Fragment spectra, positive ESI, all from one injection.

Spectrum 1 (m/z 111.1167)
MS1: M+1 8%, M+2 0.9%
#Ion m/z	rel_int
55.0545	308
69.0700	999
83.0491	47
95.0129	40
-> Ion formula C8H15+; adduct and structure open. tR 365 s. Energy setting: 60.
Peak formulas, by exact mass: 69.0700 C5H9+ (loss of C3H6); 55.0545 C4H7+ (loss of C4H8)

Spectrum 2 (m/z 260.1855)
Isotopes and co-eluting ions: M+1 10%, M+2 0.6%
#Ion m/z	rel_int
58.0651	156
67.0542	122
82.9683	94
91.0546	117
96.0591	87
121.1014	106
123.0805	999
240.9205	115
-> Ion formula probably C13H26NO4+. tR 367 s. Energy setting: 60.
Peak formulas, by exact mass: 123.0805 C8H11O+ (loss of C5H15NO3); 121.1014 C9H13+ (loss of C4H13NO4); 91.0546 C7H7+ (loss of C6H19NO4); 67.0542 C5H7+ (loss of C8H19NO4); 58.0651 C3H8N+

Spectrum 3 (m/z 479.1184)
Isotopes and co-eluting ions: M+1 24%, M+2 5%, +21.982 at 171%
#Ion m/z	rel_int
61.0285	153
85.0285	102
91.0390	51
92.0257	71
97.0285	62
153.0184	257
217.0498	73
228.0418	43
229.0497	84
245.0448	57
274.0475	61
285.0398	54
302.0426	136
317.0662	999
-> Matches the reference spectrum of Isorhamnetin-3-O-glucoside. Formula C22H22O12, ion [M+H]+, structure COc1cc(-c2oc3cc(O)cc(O)c3c(=O)c2OC2OC(CO)C(O)C(O)C2O)ccc1O. Stereochemistry is not determined. Belongs to Phenylpropanoids and polyketides > Flavonoids. tR 361 s. Energy setting: 60.
Peak formulas, by exact mass: 317.0662 C16H13O7+ (loss of C6H10O5); 302.0426 C15H10O7+•; 285.0398 C15H9O6+ (loss of C7H14O6); 245.0448 C13H9O5+; 229.0497 C13H9O4+; 217.0498 C12H9O4+; 153.0184 C7H5O4+; 97.0285 C5H5O2+; 91.0390 C3H7O3+; 85.0285 C4H5O2+; 61.0285 C2H5O2+

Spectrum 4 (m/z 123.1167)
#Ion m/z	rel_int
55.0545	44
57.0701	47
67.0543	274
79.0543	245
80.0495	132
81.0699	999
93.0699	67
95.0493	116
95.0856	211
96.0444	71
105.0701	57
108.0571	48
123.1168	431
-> Ion formula C9H15+; adduct and structure open. tR 364 s. Energy setting: 60.
Peak formulas, by exact mass: 123.1168 C9H15+ (precursor); 95.0856 C7H11+ (loss of C2H4); 93.0699 C7H9+ (loss of C2H6); 81.0699 C6H9+ (loss of C3H6); 79.0543 C6H7+ (loss of C3H8); 67.0543 C5H7+ (loss of C4H8); 57.0701 C4H9+ (loss of C5H6); 55.0545 C4H7+ (loss of C5H8)

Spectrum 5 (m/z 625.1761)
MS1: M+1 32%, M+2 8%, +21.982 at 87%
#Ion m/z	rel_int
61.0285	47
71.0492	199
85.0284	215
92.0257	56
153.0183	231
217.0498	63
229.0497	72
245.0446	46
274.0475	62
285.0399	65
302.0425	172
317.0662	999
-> Ion formula C28H33O16+; adduct and structure open. Likely class: Flavonoids. tR 363 s. Energy setting: 60.
Peak formulas, by exact mass: 317.0662 C16H13O7+; 302.0425 C15H10O7+•; 285.0399 C15H9O6+; 245.0446 C13H9O5+; 229.0497 C13H9O4+; 217.0498 C12H9O4+; 153.0183 C7H5O4+; 85.0284 C4H5O2+; 71.0492 C4H7O+; 61.0285 C2H5O2+

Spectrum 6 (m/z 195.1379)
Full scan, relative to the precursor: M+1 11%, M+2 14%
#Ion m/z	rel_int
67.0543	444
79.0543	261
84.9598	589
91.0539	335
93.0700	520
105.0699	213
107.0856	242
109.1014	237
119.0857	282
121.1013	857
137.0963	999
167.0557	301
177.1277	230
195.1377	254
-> Ion formula C12H19O2+; adduct and structure open. tR 369 s. Energy setting: 60.
Peak formulas, by exact mass: 195.1377 C12H19O2+ (precursor); 177.1277 C12H17O+ (loss of H2O); 137.0963 C9H13O+ (loss of C3H6O); 121.1013 C9H13+ (loss of C3H6O2); 119.0857 C9H11+ (loss of C3H8O2); 109.1014 C8H13+ (loss of C4H6O2); 107.0856 C8H11+ (loss of C4H8O2); 105.0699 C8H9+ (loss of C4H10O2); 93.0700 C7H9+ (loss of C5H10O2); 91.0539 C7H7+ (loss of C5H12O2); 79.0543 C6H7+ (loss of C6H12O2); 67.0543 C5H7+ (loss of C7H12O2)

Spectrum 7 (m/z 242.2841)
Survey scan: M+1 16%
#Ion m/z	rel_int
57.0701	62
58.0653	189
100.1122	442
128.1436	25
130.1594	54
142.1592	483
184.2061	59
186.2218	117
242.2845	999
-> Tetrabutylammonium, C16H36N, [M]+, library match (level 2). SMILES CCCC[N+](CCCC)(CCCC)CCCC. tR 361 s. Energy setting: 60.
Peak formulas, by exact mass: 242.2845 C16H36N+ (precursor); 186.2218 C12H28N+ (loss of C4H8); 184.2061 C12H26N+ (loss of C4H10); 142.1592 C9H20N+ (loss of C7H16); 130.1594 C8H20N+ (loss of C8H16); 128.1436 C8H18N+ (loss of C8H18); 100.1122 C6H14N+ (loss of C10H22); 58.0653 C3H8N+ (loss of C13H28)

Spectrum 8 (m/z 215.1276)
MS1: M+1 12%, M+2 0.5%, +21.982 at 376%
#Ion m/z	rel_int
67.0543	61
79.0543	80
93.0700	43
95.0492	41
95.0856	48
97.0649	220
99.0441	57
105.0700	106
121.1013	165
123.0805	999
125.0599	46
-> Ion C11H19O4+, likely [M+H]+ of C11H18O4; structure open. tR 366 s. Energy setting: 60.
Peak formulas, by exact mass: 125.0599 C7H9O2+ (loss of C4H10O2); 123.0805 C8H11O+ (loss of C3H8O3); 121.1013 C9H13+ (loss of C2H6O4); 105.0700 C8H9+ (loss of C3H10O4); 99.0441 C5H7O2+ (loss of C6H12O2); 97.0649 C6H9O+ (loss of C5H10O3); 95.0856 C7H11+ (loss of C4H8O4); 95.0492 C6H7O+ (loss of C5H12O3); 93.0700 C7H9+ (loss of C4H10O4); 79.0543 C6H7+ (loss of C5H12O4); 67.0543 C5H7+ (loss of C6H12O4)

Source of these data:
Sample origin: Cormus domestica
Mass spectrometer: Thermo Q Exactive Orbitrap
Material: fruit
Extract: ethanol:water 4:1
Time: T3 (ripening stage 3)
Method: positive mode, data-dependent top5 MS2
Sample: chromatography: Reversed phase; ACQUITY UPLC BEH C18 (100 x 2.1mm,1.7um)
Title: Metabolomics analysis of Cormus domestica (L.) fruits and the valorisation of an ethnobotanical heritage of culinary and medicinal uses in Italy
